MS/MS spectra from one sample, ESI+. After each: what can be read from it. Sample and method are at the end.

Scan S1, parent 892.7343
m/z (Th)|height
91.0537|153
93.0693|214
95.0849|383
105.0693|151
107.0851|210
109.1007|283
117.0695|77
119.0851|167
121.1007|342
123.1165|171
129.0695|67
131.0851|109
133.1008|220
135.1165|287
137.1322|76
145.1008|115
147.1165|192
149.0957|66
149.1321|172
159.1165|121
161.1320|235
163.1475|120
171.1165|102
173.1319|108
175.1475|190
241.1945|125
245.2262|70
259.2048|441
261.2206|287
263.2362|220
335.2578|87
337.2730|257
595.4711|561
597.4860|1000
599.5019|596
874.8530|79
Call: triacylglycerol; TG 54:8; C57H94O6; [M+NH4]+. RT 1570 s.
Assigned peaks: 599.5019 = C39H67O4+ | 597.4860 = C39H65O4+ | 595.4711 = C39H63O4+ | 337.2730 = C21H37O3+ | 335.2578 = C21H35O3+ | 263.2362 = C18H31O+ | 261.2206 = C18H29O+ | 259.2048 = C18H27O+ | 245.2262 = C18H29+ | 241.1945 = C18H25+ | 175.1475 = C13H19+ | 173.1319 = C13H17+ | 171.1165 = C13H15+ | 163.1475 = C12H19+ | 161.1320 = C12H17+ | 159.1165 = C12H15+ | 149.1321 = C11H17+ | 149.0957 = C10H13O+ | 147.1165 = C11H15+ | 145.1008 = C11H13+ | 137.1322 = C10H17+ | 135.1165 = C10H15+ | 133.1008 = C10H13+ | 131.0851 = C10H11+ | 129.0695 = C10H9+ | 123.1165 = C9H15+ | 121.1007 = C9H13+ | 119.0851 = C9H11+ | 117.0695 = C9H9+ | 109.1007 = C8H13+ | 107.0851 = C8H11+ | 105.0693 = C8H9+ | 95.0849 = C7H11+ | 93.0693 = C7H9+ | 91.0537 = C7H7+

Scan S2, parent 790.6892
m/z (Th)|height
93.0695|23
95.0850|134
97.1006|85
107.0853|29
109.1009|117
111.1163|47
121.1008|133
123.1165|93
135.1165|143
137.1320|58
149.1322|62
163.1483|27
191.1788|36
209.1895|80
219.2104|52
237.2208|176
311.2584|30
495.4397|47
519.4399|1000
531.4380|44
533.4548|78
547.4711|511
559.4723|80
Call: Lipid: TG 46:3 (C49H88O6, [M+NH4]+). RT 1573 s.
Assigned peaks: 559.4723 = C36H63O4+ | 547.4711 = C35H63O4+ | 533.4548 = C34H61O4+ | 531.4380 = C34H59O4+ | 519.4399 = C33H59O4+ | 495.4397 = C31H59O4+ | 237.2208 = C16H29O+ | 219.2104 = C16H27+ | 209.1895 = C14H25O+ | 149.1322 = C11H17+ | 137.1320 = C10H17+ | 135.1165 = C10H15+ | 123.1165 = C9H15+ | 121.1008 = C9H13+ | 111.1163 = C8H15+ | 109.1009 = C8H13+ | 97.1006 = C7H13+ | 95.0850 = C7H11+

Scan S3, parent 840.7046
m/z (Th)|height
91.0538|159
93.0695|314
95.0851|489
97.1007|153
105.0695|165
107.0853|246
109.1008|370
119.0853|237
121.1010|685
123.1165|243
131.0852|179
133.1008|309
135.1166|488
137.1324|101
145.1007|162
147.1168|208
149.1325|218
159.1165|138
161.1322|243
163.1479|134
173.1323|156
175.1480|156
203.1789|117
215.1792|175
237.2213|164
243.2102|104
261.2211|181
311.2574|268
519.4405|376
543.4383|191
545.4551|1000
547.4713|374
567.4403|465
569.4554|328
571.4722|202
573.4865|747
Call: triacylglycerol; TG 50:6; C53H90O6; [M+NH4]+. Only the total of carbons and double bonds is known. RT 1574 s.
Assigned peaks: 573.4865 = C37H65O4+ | 571.4722 = C37H63O4+ | 569.4554 = C37H61O4+ | 567.4403 = C37H59O4+ | 547.4713 = C35H63O4+ | 545.4551 = C35H61O4+ | 543.4383 = C35H59O4+ | 519.4405 = C33H59O4+ | 311.2574 = C19H35O3+ | 261.2211 = C18H29O+ | 243.2102 = C18H27+ | 237.2213 = C16H29O+ | 215.1792 = C16H23+ | 203.1789 = C15H23+ | 175.1480 = C13H19+ | 173.1323 = C13H17+ | 163.1479 = C12H19+ | 161.1322 = C12H17+ | 159.1165 = C12H15+ | 149.1325 = C11H17+ | 147.1168 = C11H15+ | 145.1007 = C11H13+ | 137.1324 = C10H17+ | 135.1166 = C10H15+ | 133.1008 = C10H13+ | 131.0852 = C10H11+ | 123.1165 = C9H15+ | 121.1010 = C9H13+ | 119.0853 = C9H11+ | 109.1008 = C8H13+ | 107.0853 = C8H11+ | 105.0695 = C8H9+ | 97.1007 = C7H13+ | 95.0851 = C7H11+ | 93.0695 = C7H9+ | 91.0538 = C7H7+

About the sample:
Source given for the study: soil microbial community
Instrument: LTQ Orbitrap Velos Pro
Study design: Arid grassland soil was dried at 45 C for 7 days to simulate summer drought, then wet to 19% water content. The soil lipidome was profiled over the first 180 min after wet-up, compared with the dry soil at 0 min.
Sample: time: 180 min after wet-up; treatment: rewetting with water to 19% gravimetric water; method: LC-MS/MS positive mode, reversed-phase lipidomics; material: arid grassland soil
Study: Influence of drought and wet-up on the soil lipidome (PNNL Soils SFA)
